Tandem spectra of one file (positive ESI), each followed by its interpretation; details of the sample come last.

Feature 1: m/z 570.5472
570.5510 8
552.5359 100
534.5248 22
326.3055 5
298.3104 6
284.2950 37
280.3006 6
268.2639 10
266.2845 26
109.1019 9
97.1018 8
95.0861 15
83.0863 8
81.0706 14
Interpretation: C35H72NO4+; most likely C35H71NO4 as [M+H]+. No structure assigned. Eluted at 13.0 min.
Peaks:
570.5510: C35H72NO4+ precursor
552.5359: C35H70NO3+ (H2O lost)
534.5248: C35H68NO2+ (2 H2O lost)
326.3055: C20H40NO2+
284.2950: C18H38NO+
280.3006: C19H38N+
268.2639: C17H34NO+
266.2845: C18H36N+
109.1019: C8H13+
97.1018: C7H13+
95.0861: C7H11+
83.0863: C6H11+
81.0706: C6H9+

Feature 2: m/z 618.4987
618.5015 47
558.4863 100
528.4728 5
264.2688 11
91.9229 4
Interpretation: Unknown. Eluted at 13.0 min.

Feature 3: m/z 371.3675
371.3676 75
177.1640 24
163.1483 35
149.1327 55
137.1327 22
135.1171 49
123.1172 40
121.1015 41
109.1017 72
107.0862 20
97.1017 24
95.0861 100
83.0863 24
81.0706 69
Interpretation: Ion formula C27H47+; adduct and structure open. Class: Steroids and steroid derivatives. Eluted at 13.0 min.
Peaks:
371.3676: C27H47+ precursor
177.1640: C13H21+
163.1483: C12H19+
149.1327: C11H17+
137.1327: C10H17+
135.1171: C10H15+
123.1172: C9H15+
121.1015: C9H13+
109.1017: C8H13+
107.0862: C8H11+
97.1017: C7H13+
95.0861: C7H11+
83.0863: C6H11+
81.0706: C6H9+

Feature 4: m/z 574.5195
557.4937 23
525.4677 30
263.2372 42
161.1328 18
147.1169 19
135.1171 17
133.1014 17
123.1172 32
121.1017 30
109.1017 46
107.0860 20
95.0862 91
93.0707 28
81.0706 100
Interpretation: Ion formula probably C37H68NO3+. Eluted at 13.0 min.
Peaks:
557.4937: C37H65O3+ (NH3 lost)
525.4677: C36H61O2+ (CH7NO lost)
263.2372: C18H31O+
161.1328: C12H17+
147.1169: C11H15+
135.1171: C10H15+
133.1014: C10H13+
123.1172: C9H15+
121.1017: C9H13+
109.1017: C8H13+
107.0860: C8H11+
95.0862: C7H11+
93.0707: C7H9+
81.0706: C6H9+

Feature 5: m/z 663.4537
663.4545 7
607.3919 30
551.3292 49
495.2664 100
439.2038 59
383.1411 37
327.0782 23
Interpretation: Tris(2,4-di-tert-butylphenyl)phosphate, C42H63O4P, [M+H]+, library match (level 2). SMILES CC(C)(C)c1ccc(OP(=O)(Oc2ccc(C(C)(C)C)cc2C(C)(C)C)Oc2ccc(C(C)(C)C)cc2C(C)(C)C)c(C(C)(C)C)c1. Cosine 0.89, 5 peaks. Eluted at 13.1 min.
Peaks:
663.4545: C42H64O4P+ precursor
607.3919: C38H56O4P+ (C4H8 lost)
551.3292: C34H48O4P+
495.2664: C30H40O4P+
439.2038: C26H32O4P+
383.1411: C22H24O4P+

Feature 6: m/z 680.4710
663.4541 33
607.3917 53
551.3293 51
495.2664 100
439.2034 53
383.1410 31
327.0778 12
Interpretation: Unknown. Eluted at 13.2 min.

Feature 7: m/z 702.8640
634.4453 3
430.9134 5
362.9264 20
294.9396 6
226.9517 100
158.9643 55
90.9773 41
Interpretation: No annotation. Eluted at 13.2 min.

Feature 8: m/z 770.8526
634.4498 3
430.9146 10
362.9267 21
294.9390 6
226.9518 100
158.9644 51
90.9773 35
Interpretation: Unknown. Eluted at 13.2 min.

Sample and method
Species: Mus musculus
MS platform: Q Exactive
Preparation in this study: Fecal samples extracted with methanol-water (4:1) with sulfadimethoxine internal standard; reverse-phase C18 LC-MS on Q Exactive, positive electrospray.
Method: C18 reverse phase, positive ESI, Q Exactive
Treatment: normal chow diet (control)
Time: day 96
Health: healthy
Material: feces
Extract: methanol-water (4:1)
Project: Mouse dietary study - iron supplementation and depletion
